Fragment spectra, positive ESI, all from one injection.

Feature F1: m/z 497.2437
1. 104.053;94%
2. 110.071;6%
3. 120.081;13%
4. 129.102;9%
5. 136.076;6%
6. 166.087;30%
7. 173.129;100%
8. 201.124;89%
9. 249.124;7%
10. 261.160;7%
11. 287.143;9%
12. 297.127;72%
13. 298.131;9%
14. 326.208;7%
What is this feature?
Ion C23H37N4O6S+, likely [M+H]+ of C23H36N4O6S; structure open. RT = 183 s.
Assigned peaks: 104.053 C4H10NS+; 110.071 C5H8N3+; 136.076 C8H10NO+; 166.087 C9H12NO2+; 173.129 C8H17N2O2+; 201.124 C9H17N2O3+; 249.124 C13H17N2O3+; 261.160 C15H21N2O2+; 297.127 C14H21N2O3S+; 326.208 C16H28N3O4+

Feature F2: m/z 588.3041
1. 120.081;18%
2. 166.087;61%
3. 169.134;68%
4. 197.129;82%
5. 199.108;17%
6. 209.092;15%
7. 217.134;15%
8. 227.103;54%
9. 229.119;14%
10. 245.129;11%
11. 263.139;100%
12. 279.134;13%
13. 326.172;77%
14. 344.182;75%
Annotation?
Ion C29H42N5O8+, likely [M+H]+ of C29H41N5O8; structure open. Likely class: Polypeptides. RT = 181 s.
Assigned peaks: 166.087 C9H12NO2+; 169.134 C9H17N2O+; 197.129 C10H17N2O2+; 199.108 C9H15N2O3+; 209.092 C10H13N2O3+; 217.134 C13H17N2O+; 227.103 C10H15N2O4+; 229.119 C10H17N2O4+; 245.129 C14H17N2O2+; 263.139 C14H19N2O3+; 279.134 C14H19N2O4+; 326.172 C15H24N3O5+; 344.182 C15H26N3O6+

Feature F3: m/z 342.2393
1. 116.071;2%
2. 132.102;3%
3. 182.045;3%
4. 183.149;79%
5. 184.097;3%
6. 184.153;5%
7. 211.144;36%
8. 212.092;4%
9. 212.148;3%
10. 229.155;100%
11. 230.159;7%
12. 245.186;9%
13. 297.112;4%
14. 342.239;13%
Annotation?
diprotin A, CCC(C)C(N)C(=O)N1CCCC1C(=O)NC(C(=O)O)C(C)CC or a close isomer (C17H31N3O4, [M+H]+). Likely class: Carboxylic acids and derivatives. RT = 182 s.
Possible structures for C17H31N3O4 [M+H]+ (probability): 19% diprotin A, CCC(C)C(N)C(=O)N1CCCC1C(=O)NC(C(=O)O)C(C)CC; 7% Leu-Pro-Ile, CCC(C)C(NC(=O)C1CCCN1C(=O)C(N)CC(C)C)C(=O)O; 6% Ile-Pro-Leu, CCC(C)C(N)C(=O)N1CCCC1C(=O)NC(CC(C)C)C(=O)O; 5% Leu-Pro-Leu, CC(C)CC(N)C(=O)N1CCCC1C(=O)NC(CC(C)C)C(=O)O; 63% other
Assigned peaks: 183.149 C10H19N2O+; 211.144 C11H19N2O2+; 229.155 C11H21N2O3+; 245.186 C12H25N2O3+; 342.239 precursor

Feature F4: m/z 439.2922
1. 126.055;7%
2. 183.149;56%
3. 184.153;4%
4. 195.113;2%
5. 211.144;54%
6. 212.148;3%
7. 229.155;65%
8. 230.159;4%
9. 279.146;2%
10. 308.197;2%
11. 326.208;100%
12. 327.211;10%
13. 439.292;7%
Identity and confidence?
Ion C22H39N4O5+, likely [M+H]+ of C22H38N4O5; structure open. Likely class: Polypeptides. RT = 194 s.
Possible structures for C22H38N4O5 [M+H]+ (probability): 9% CC(C)CC(N)C(=O)N1CCCC1C(=O)N1CCCC1C(=O)NC(CC(C)C)C(=O)O; 7% CCC(C)C(N)C(=O)N1CCCC1C(=O)N1CCCC1C(=O)NC(CC(C)C)C(=O)O (in silico); 4% CCC(C)C(NC(=O)C1CCCN1C(=O)C1CCCN1C(=O)C(N)CC(C)C)C(=O)O (in silico); 4% CCC(C)C(N)C(=O)N1CCCC1C(=O)N1CCCC1C(=O)NC(C(=O)O)C(C)CC (in silico); 76% other
Assigned peaks: 126.055 C6H8NO2+; 183.149 C10H19N2O+; 211.144 C11H19N2O2+; 229.155 C11H21N2O3+; 326.208 C16H28N3O4+; 439.292 precursor

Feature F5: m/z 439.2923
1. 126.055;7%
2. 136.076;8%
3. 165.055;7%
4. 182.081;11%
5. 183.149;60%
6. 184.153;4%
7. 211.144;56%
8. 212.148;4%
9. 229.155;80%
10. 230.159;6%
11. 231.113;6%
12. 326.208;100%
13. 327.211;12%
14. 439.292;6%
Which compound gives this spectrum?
Ion C22H39N4O5+, likely [M+H]+ of C22H38N4O5; structure open. Likely class: Polypeptides. RT = 189 s.
Possible structures for C22H38N4O5 [M+H]+ (probability): 9% CC(C)CC(N)C(=O)N1CCCC1C(=O)N1CCCC1C(=O)NC(CC(C)C)C(=O)O; 7% CCC(C)C(N)C(=O)N1CCCC1C(=O)N1CCCC1C(=O)NC(CC(C)C)C(=O)O (in silico); 4% CCC(C)C(NC(=O)C1CCCN1C(=O)C1CCCN1C(=O)C(N)CC(C)C)C(=O)O (in silico); 4% CCC(C)C(N)C(=O)N1CCCC1C(=O)N1CCCC1C(=O)NC(C(=O)O)C(C)CC (in silico); 76% other
Assigned peaks: 126.055 C6H8NO2+; 136.076 C8H10NO+; 165.055 C9H9O3+; 182.081 C9H12NO3+; 183.149 C10H19N2O+; 211.144 C11H19N2O2+; 229.155 C11H21N2O3+; 231.113 C13H15N2O2+; 326.208 C16H28N3O4+; 439.292 precursor

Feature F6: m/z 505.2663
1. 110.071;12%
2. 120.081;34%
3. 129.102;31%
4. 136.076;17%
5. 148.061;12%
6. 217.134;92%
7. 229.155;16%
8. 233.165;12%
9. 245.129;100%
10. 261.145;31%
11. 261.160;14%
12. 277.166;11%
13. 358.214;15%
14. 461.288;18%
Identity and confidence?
Ion C25H37N4O7+, likely [M+H]+ of C25H36N4O7; structure open. Likely class: Polypeptides. RT = 180 s.
Assigned peaks: 110.071 C5H8N3+; 136.076 C8H10NO+; 148.061 C5H10NO4+; 217.134 C13H17N2O+; 229.155 C11H21N2O3+; 233.165 C14H21N2O+; 245.129 C14H17N2O2+; 261.145 C11H21N2O5+; 261.160 C15H21N2O2+; 277.166 C14H21N4O2+; 358.214 C20H28N3O3+

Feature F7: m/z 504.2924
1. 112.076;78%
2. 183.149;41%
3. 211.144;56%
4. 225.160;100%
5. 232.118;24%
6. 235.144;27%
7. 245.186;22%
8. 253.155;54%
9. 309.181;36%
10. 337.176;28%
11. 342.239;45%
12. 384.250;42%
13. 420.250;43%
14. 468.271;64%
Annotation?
Ion C23H42N3O9+, likely [M+H]+ of C23H41N3O9; structure open. RT = 188 s.
Assigned peaks: 112.076 C6H10NO+; 183.149 C10H19N2O+; 211.144 C11H19N2O2+; 225.160 C12H21N2O2+; 232.118 C10H18NO5+; 235.144 C13H19N2O2+; 245.186 C12H25N2O3+; 253.155 C13H21N2O3+; 309.181 C16H25N2O4+; 342.239 C17H32N3O4+; 384.250 C19H34N3O5+; 420.250 C22H34N3O5+; 468.271 C23H38N3O7+

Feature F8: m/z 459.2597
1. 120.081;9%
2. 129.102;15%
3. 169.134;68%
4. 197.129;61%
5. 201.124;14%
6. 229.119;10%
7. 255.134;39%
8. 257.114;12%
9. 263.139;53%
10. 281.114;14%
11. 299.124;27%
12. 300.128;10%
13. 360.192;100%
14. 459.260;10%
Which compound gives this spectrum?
Ion C24H35N4O5+, likely [M+H]+ of C24H34N4O5; structure open. Likely class: Polypeptides. RT = 183 s.
Possible structures for C24H34N4O5 [M+H]+ (probability): 16% CC(C)C(N)C(=O)N1CCCC1C(=O)N1CCCC1C(=O)NC(Cc1ccccc1)C(=O)O (in silico); 84% other
Assigned peaks: 169.134 C9H17N2O+; 197.129 C10H17N2O2+; 201.124 C9H17N2O3+; 229.119 C10H17N2O4+; 255.134 C12H19N2O4+; 257.114 C11H17N2O5+; 263.139 C14H19N2O3+; 281.114 C13H17N2O5+; 360.192 C19H26N3O4+; 459.260 precursor

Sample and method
Sample origin: Variovorax sp. GV004
Instrument: Q Exactive
Extract: methanol-water (1:1)
Material: culture supernatant
Medium: R2A
Strain: Variovorax sp. GV004
Method: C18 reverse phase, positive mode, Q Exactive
Title: Populus trees 153 microbial isolates
